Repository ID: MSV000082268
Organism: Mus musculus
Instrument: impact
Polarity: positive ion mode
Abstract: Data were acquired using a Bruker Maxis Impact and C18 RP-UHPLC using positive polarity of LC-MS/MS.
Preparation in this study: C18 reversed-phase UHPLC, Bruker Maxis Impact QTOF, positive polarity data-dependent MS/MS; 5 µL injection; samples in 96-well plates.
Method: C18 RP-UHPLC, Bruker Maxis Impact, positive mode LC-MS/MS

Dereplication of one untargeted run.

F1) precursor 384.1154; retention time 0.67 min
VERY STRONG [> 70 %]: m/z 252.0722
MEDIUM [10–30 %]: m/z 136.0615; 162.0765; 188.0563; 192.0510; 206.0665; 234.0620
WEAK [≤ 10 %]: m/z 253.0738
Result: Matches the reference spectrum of S-N6-succinyladenosine. Formula C14H17N5O8, ion [M+H]+, structure C(CC(=O)O)(Nc1ncnc2c1ncn2C1OC(CO)C(O)C1O)C(=O)O.
Peak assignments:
  m/z 136.0615 C5H6N5+ protonated adenine
  m/z 188.0563 C8H6N5O+
  m/z 192.0510 C7H6N5O2+
  m/z 206.0665 C8H8N5O2+
  m/z 234.0620 C9H8N5O3+
  m/z 252.0722 C9H10N5O4+ (piece *n1cnc2c(NC(CC(=O)O)C(=O)O)ncnc21)

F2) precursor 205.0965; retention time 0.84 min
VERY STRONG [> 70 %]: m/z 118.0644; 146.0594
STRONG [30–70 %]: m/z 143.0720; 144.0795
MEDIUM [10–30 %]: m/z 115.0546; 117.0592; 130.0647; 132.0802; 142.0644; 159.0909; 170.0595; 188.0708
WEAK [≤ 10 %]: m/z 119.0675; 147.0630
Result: Tryptophan, C11H12N2O2, [M+H]+, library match (level 2). SMILES NC(Cc1c[nH]c2ccccc12)C(=O)O.
Peak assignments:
  m/z 115.0546 C9H7+ (C2H6N2O2 lost)
  m/z 118.0644 C8H8N+ (piece *c1c[nH]c2ccccc12)
  m/z 130.0647 C9H8N+ indolylmethyl (quinolinium)
  m/z 132.0802 C9H10N+ (piece *Cc1c[nH]c2ccccc12)
  m/z 142.0644 C10H8N+ (CH5NO2 lost)
  m/z 143.0720 C10H9N+•
  m/z 144.0795 C10H10N+ (CH3NO2 lost)
  m/z 146.0594 C9H8NO+ (C2H5NO lost)
  m/z 159.0909 C10H11N2+ tryptophan immonium
  m/z 170.0595 C11H8NO+ (H2O + NH3 lost)
  m/z 188.0708 C11H10NO2+ (NH3 lost)

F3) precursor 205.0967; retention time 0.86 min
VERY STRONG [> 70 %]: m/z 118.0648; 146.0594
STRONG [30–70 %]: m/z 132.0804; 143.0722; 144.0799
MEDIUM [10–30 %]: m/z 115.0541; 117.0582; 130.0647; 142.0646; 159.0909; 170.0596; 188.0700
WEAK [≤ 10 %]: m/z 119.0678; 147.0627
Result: Tryptophan, C11H12N2O2, [M+H]+, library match (level 2). SMILES NC(Cc1c[nH]c2ccccc12)C(=O)O.
Peak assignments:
  m/z 115.0541 C9H7+ (C2H6N2O2 lost)
  m/z 118.0648 C8H8N+ (piece *c1c[nH]c2ccccc12)
  m/z 130.0647 C9H8N+ indolylmethyl (quinolinium)
  m/z 132.0804 C9H10N+ (piece *Cc1c[nH]c2ccccc12)
  m/z 142.0646 C10H8N+ (CH5NO2 lost)
  m/z 143.0722 C10H9N+•
  m/z 144.0799 C10H10N+ (CH3NO2 lost)
  m/z 146.0594 C9H8NO+ (C2H5NO lost)
  m/z 159.0909 C10H11N2+ tryptophan immonium
  m/z 170.0596 C11H8NO+ (H2O + NH3 lost)
  m/z 188.0700 C11H10NO2+ (NH3 lost)

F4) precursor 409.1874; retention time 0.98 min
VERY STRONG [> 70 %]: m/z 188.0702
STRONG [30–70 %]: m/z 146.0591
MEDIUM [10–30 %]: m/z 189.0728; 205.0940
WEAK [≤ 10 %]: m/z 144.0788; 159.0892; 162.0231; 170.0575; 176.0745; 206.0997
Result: Composition C22H25N4O4+; not identified further. Confidence 0.99.
Peak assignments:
  m/z 146.0591 C9H8NO+
  m/z 188.0702 C11H10NO2+
Structure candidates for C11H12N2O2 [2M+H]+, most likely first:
  Tryptophan, NC(Cc1c[nH]c2ccccc12)C(=O)O 0.30
  not listed 0.70

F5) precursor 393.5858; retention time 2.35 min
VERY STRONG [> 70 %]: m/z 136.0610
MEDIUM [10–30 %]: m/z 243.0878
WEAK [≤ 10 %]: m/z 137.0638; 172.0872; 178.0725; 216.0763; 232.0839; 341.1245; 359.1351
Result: Unknown.

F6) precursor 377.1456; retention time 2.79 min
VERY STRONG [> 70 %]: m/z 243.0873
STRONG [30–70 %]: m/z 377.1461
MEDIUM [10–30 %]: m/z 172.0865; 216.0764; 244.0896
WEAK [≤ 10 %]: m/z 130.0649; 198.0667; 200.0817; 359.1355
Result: Best structure, with high confidence: Riboflavin, Cc1cc2nc3c(=O)[nH]c(=O)nc-3n(CC(O)C(O)C(O)CO)c2cc1C (C17H20N4O6, [M+H]+). Confidence 0.93.
Peak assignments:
  m/z 130.0649 C9H8N+
  m/z 172.0865 C10H10N3+
  m/z 200.0817 C11H10N3O+
  m/z 216.0764 C11H10N3O2+
  m/z 243.0873 C12H11N4O2+ (piece *n1c2nc(=O)[nH]c(=O)c-2nc2cc(C)c(C)cc21)
  m/z 359.1355 C17H19N4O5+ (H2O lost)
  m/z 377.1461 precursor
Structure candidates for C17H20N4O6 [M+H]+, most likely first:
  Riboflavin, Cc1cc2nc3c(=O)[nH]c(=O)nc-3n(CC(O)C(O)C(O)CO)c2cc1C 0.93
  not listed 0.07

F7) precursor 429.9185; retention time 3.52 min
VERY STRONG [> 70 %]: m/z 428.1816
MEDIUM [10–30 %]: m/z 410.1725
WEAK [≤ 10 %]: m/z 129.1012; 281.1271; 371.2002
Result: Not annotated.

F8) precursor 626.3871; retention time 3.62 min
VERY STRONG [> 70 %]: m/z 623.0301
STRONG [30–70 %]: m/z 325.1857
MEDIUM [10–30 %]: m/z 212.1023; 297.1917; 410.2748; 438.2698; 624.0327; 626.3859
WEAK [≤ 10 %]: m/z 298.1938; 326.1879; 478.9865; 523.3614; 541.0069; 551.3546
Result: No confident match or formula.

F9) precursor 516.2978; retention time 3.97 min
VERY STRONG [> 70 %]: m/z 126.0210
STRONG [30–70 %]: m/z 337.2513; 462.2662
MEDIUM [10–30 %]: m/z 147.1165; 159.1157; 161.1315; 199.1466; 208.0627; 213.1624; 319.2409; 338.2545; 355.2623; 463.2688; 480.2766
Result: C26H46NO7S+; most likely C26H45NO7S as [M+H]+. No structure assigned. Confidence 0.99.
Peak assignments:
  m/z 126.0210 C2H8NO3S+
  m/z 147.1165 C11H15+
  m/z 159.1157 C12H15+
  m/z 161.1315 C12H17+
  m/z 199.1466 C15H19+
  m/z 208.0627 C7H14NO4S+
  m/z 213.1624 C16H21+
  m/z 319.2409 C24H31+
  m/z 337.2513 C24H33O+
  m/z 355.2623 C24H35O2+
  m/z 462.2662 C26H40NO4S+ (3 H2O lost)
  m/z 480.2766 C26H42NO5S+ (2 H2O lost)
Structure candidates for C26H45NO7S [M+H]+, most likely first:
  taurohyocholic acid, CC(CCC(=O)NCCS(=O)(=O)O)C1CCC2C3C(O)C(O)C4CC(O)CCC4(C)C3CCC12C 0.30
  CC(CCC(=O)NCCS(=O)(=O)O)C1CCC2C3(O)CCC4CC(O)CCC4(C)C3CC(O)C12C 0.05
  CC(CCC(=O)NCCS(=O)(=O)O)C1CCC2C3CC(O)C4CC(O)CCC4(C)C3CC(O)C12C 0.03
  not listed 0.62

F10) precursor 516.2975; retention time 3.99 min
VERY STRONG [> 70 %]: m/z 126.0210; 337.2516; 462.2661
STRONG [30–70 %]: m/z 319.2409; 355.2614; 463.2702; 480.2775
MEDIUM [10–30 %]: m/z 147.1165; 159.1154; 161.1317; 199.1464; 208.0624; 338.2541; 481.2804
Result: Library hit: taurohyocholic acid; C26H45NO7S; [M+H]+; CC(CCC(=O)NCCS(=O)(=O)O)C1CCC2C3C(O)C(O)C4CC(O)CCC4(C)C3CCC12C.
Peak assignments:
  m/z 126.0210 C2H8NO3S+
  m/z 147.1165 C11H15+
  m/z 159.1154 C12H15+
  m/z 161.1317 C12H17+
  m/z 199.1464 C15H19+
  m/z 208.0624 C7H14NO4S+ (piece *C(C)CCC(=O)NCCS(=O)(=O)O)
  m/z 319.2409 C24H31+
  m/z 337.2516 C24H33O+
  m/z 355.2614 C24H35O2+
  m/z 462.2661 C26H40NO4S+ (3 H2O lost)
  m/z 480.2775 C26H42NO5S+ (2 H2O lost)

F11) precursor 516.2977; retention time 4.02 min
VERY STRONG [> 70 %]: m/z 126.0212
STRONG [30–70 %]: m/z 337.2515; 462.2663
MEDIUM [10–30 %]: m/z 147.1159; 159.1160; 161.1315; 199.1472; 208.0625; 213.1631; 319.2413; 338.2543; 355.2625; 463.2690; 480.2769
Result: C26H46NO7S+; most likely C26H45NO7S as [M+H]+. No structure assigned. Confidence 0.99.
Peak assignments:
  m/z 126.0212 C2H8NO3S+
  m/z 147.1159 C11H15+
  m/z 159.1160 C12H15+
  m/z 161.1315 C12H17+
  m/z 199.1472 C15H19+
  m/z 208.0625 C7H14NO4S+
  m/z 213.1631 C16H21+
  m/z 319.2413 C24H31+
  m/z 337.2515 C24H33O+
  m/z 355.2625 C24H35O2+
  m/z 462.2663 C26H40NO4S+ (3 H2O lost)
  m/z 480.2769 C26H42NO5S+ (2 H2O lost)
Structure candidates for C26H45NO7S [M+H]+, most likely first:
  taurohyocholic acid, CC(CCC(=O)NCCS(=O)(=O)O)C1CCC2C3C(O)C(O)C4CC(O)CCC4(C)C3CCC12C 0.30
  CC(CCC(=O)NCCS(=O)(=O)O)C1CCC2C3(O)CCC4CC(O)CCC4(C)C3CC(O)C12C 0.05
  CC(CCC(=O)NCCS(=O)(=O)O)C1CCC2C3CC(O)C4CC(O)CCC4(C)C3CC(O)C12C 0.03
  not listed 0.62

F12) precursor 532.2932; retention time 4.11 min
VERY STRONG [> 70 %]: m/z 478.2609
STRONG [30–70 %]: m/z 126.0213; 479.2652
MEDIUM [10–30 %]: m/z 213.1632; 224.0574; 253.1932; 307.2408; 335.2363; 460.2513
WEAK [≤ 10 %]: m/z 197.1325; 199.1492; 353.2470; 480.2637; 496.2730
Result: Level 3: related to the [M+H]+ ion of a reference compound, CC(CCC(O)C(C)C(=O)NCCS(=O)(=O)O)C1CCC2C3C(O)CC4CC(O)CCC4(C)C3CC(O)C12C, with -C3H6 (-42.0470 Da). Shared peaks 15, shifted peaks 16. So [M+H]+ of C26H45NO8S. The scaffold is a hypothesis.
Peak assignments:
  m/z 126.0213 C2H8NO3S+
  m/z 197.1325 C15H17+
  m/z 213.1632 C16H21+
  m/z 253.1932 C19H25+
  m/z 307.2408 C23H31+
  m/z 335.2363 C24H31O+
  m/z 353.2470 C24H33O2+
  m/z 460.2513 C26H38NO4S+ (H8O4 lost)
  m/z 478.2609 C26H40NO5S+ (3 H2O lost)
  m/z 496.2730 C26H42NO6S+ (2 H2O lost)

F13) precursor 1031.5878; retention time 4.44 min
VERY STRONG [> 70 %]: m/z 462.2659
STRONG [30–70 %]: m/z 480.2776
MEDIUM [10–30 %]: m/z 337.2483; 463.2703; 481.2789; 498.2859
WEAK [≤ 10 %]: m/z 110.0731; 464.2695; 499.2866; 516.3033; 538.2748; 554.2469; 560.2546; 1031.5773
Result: Composition C52H91N2O14S2+; not identified further. Confidence 1.00.
Peak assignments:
  m/z 337.2483 C19H33N2O3+
  m/z 1031.5773 precursor
Structure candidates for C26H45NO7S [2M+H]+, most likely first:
  Taurocholic acid, CC(CCC(=O)NCCS(=O)(=O)O)C1CCC2C3C(O)CC4CC(O)CCC4(C)C3CC(O)C12C 0.30
  CC1CC(O)CC2CC(O)C3C(CC(O)C4(C)C(C(C)CCC(=O)NCCS(=O)(=O)O)CCC34)C12 0.03
  not listed 0.67

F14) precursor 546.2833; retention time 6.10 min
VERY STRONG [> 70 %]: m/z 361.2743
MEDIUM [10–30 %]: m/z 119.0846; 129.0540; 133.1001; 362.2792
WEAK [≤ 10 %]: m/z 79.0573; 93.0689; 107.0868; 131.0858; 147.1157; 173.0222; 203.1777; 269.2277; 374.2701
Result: Composition C26H45NO9P+; not identified further. Confidence 0.99.
Peak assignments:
  m/z 93.0689 C7H9+
  m/z 119.0846 C9H11+
  m/z 129.0540 C6H9O3+
  m/z 131.0858 C10H11+
  m/z 133.1001 C10H13+
  m/z 147.1157 C11H15+
  m/z 203.1777 C15H23+
  m/z 361.2743 C23H37O3+

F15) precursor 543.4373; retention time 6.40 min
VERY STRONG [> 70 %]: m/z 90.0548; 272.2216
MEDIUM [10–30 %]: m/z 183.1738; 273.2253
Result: Composition C30H59N2O6+; not identified further. Class: Carboxylic acids and derivatives. Confidence 0.99.
Peak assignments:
  m/z 90.0548 C3H8NO2+
  m/z 183.1738 C12H23O+
  m/z 272.2216 C15H30NO3+

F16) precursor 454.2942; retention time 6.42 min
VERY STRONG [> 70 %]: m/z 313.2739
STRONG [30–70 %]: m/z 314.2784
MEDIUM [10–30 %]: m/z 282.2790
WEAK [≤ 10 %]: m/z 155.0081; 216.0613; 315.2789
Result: Fragments are those of a lysophosphatidylethanolamine. Mass fits LPE 16:0, C21H44NO7P, as [M+H]+.
Peak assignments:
  m/z 216.0613 C5H15NO6P+
  m/z 282.2790 C18H36NO+
  m/z 313.2739 C19H37O3+

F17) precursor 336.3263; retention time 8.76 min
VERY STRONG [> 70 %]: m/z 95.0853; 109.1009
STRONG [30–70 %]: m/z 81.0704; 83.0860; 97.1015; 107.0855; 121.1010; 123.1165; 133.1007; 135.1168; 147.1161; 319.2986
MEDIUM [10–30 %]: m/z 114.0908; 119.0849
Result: C22H42NO+; most likely C22H41NO as [M+H]+. No structure assigned. Confidence 0.94.
Peak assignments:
  m/z 81.0704 C6H9+
  m/z 83.0860 C6H11+
  m/z 95.0853 C7H11+
  m/z 97.1015 C7H13+
  m/z 107.0855 C8H11+
  m/z 109.1009 C8H13+
  m/z 114.0908 C6H12NO+
  m/z 119.0849 C9H11+
  m/z 121.1010 C9H13+
  m/z 123.1165 C9H15+
  m/z 133.1007 C10H13+
  m/z 135.1168 C10H15+
  m/z 147.1161 C11H15+
  m/z 319.2986 C22H39O+ (NH3 lost)

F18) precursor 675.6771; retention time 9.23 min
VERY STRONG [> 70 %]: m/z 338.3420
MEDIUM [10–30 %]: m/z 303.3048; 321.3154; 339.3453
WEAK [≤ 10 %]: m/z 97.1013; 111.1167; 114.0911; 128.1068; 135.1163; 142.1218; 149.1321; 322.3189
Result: Composition C44H87N2O2+; not identified further. Class: Fatty Acyls. Confidence 0.99.
Peak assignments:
  m/z 97.1013 C7H13+
  m/z 111.1167 C8H15+
  m/z 114.0911 C6H12NO+
  m/z 128.1068 C7H14NO+
  m/z 135.1163 C10H15+
  m/z 142.1218 C8H16NO+
  m/z 149.1321 C11H17+
  m/z 303.3048 C22H39+
  m/z 321.3154 C22H41O+
  m/z 338.3420 C22H44NO+
